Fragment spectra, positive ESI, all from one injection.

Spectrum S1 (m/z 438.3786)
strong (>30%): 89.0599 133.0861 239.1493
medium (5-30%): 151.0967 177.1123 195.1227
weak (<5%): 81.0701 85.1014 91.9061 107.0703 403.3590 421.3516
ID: Ion C23H52NO6+, likely [M+NH4]+ of C23H48O6; structure open. Likely class: Organooxygen compounds. Estimated probability 0.94. RT 5.6 min.
Annotated peaks: 239.1493 C10H23O6+ (C13H29N lost); 195.1227 C8H19O5+; 151.0967 C6H15O4+
Ranked candidates for C23H48O6 [M+NH4]+: 2-[2-[2-[2-(2-tridecoxyethoxy)ethoxy]ethoxy]ethoxy]ethanol, CCCCCCCCCCCCCOCCOCCOCCOCCOCCO, p=22%; CCCCCCCCCCCC(C)OCCOCCOCCOCCOCCO (in silico), p=5%; none of these, p=73%

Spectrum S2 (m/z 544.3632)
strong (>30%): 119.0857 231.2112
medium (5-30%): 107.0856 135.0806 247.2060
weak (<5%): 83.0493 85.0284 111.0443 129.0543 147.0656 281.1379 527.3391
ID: Ion C32H50NO6+, likely [M+NH4]+ of C32H46O6; structure open. Estimated probability 0.90. RT 5.6 min.
Annotated peaks: 247.2060 C17H27O+; 231.2112 C17H27+; 135.0806 C9H11O+; 119.0857 C9H11+; 107.0856 C8H11+

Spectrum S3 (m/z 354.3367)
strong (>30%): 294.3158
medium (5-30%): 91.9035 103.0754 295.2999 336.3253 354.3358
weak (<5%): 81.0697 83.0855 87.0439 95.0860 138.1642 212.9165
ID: Ion C22H44NO2+, likely [M+H]+ of C22H43NO2; structure open. Estimated probability 0.82. RT 5.9 min.
Annotated peaks: 354.3358 precursor; 336.3253 C22H42NO+ (H2O lost); 295.2999 C20H39O+ (C2H5NO lost); 294.3158 C20H40N+ (C2H4O2 lost); 103.0754 C5H11O2+

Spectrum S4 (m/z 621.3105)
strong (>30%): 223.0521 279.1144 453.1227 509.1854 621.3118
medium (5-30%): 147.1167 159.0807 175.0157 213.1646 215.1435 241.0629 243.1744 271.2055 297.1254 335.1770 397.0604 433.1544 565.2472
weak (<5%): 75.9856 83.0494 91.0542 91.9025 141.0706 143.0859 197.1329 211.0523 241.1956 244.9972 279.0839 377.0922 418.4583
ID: Ion C33H51O7P2+, likely [M+H]+ of C33H50O7P2; structure open. Likely class: Benzene and substituted derivatives. Estimated probability 0.95. RT 5.9 min.
Annotated peaks: 621.3118 precursor; 565.2472 C29H43O7P2+ (C4H8 lost); 509.1854 C25H35O7P2+ (C8H16 lost); 453.1227 C21H27O7P2+ (C12H24 lost); 433.1544 C19H31O7P2+ (C14H20 lost); 397.0604 C17H19O7P2+; 297.1254 C15H22O4P+; 271.2055 C19H27O+; 244.9972 C5H11O7P2+; 243.1744 C17H23O+; 241.0629 C11H14O4P+; 223.0521 C11H12O3P+; 215.1435 C15H19O+; 213.1646 C16H21+; 175.0157 C6H8O4P+; 159.0807 C11H11O+; 147.1167 C11H15+; 83.0494 C5H7O+
Ranked candidates for C33H50O7P2 [M+H]+: CC(C)(C)c1ccc(OP2OCC3(CO2)COP(=O)(Oc2ccc(C(C)(C)C)cc2C(C)(C)C)OC3)c(C(C)(C)C)c1, p=30%; CC(C)(C)c1ccc(OP2(=O)OCC3(CO2)COP(=O)(c2ccc(C(C)(C)C)cc2C(C)(C)C)OC3)c(C(C)(C)C)c1 (in silico), p=4%; none of these, p=66%

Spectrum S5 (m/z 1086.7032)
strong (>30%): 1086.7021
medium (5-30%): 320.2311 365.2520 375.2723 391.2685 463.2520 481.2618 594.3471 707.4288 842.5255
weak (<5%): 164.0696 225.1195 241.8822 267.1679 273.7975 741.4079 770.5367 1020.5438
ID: Ion C55H97N7NaO13+, likely [M+Na]+ of C55H97N7O13; structure open. Likely class: Peptidomimetics. Estimated probability 0.94. RT 5.9 min.
Annotated peaks: 1086.7021 precursor; 225.1195 C6H17N4O5+
Ranked candidates for C55H97N7O13 [M+Na]+: CC(C)CCCCCCCCCCCC1CC(=O)NC(CCC(=O)O)C(=O)NC(CC(C)C)C(=O)NC(CC(C)C)C(=O)NC(C(C)C)C(=O)NC(CC(=O)O)C(=O)NC(CC(C)C)C(=O)NC(CC(C)C)C(=O)O1 (in silico), p=13%; CCC(C)C1NC(=O)C(CC(C)C)NC(=O)C(CC(=O)O)NC(=O)C(C(C)C)NC(=O)C(CC(C)C)NC(=O)C(CC(C)C)NC(=O)C(CCC(=O)O)NC(=O)CC(CCCCCCCCCCCC(C)C)OC1=O (in silico), p=8%; none of these, p=79%

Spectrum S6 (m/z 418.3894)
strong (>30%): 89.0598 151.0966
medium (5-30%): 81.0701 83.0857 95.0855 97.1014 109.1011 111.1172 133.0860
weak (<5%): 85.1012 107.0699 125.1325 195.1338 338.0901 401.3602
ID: Ion C24H52NO4+, likely [M+NH4]+ of C24H48O4; structure open. Likely class: Organooxygen compounds. Estimated probability 0.98. RT 6.0 min.
Annotated peaks: 401.3602 C24H49O4+ (NH3 lost); 151.0966 C6H15O4+; 111.1172 C8H15+; 109.1011 C8H13+; 107.0699 C4H11O3+; 97.1014 C7H13+; 95.0855 C7H11+; 83.0857 C6H11+; 81.0701 C6H9+
Ranked candidates for C24H48O4 [M+NH4]+: 2-[2-[2-[(Z)-octadec-9-enoxy]ethoxy]ethoxy]ethanol, CCCCCCCCC=CCCCCCCCCOCCOCCOCCO, p=44%; none of these, p=56%

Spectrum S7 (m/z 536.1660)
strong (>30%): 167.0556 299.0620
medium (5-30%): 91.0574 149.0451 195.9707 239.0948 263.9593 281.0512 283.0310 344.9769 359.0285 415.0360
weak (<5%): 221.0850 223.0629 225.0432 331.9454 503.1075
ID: Not annotated. RT 6.7 min.

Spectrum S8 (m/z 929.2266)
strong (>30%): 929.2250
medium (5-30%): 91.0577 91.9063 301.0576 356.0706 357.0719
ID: Unassigned. RT 7.1 min.

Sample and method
Source: Bacillus subtilis
Acquired on: Q Exactive
Study: Bacillus-Fungus interaction IV
Accession: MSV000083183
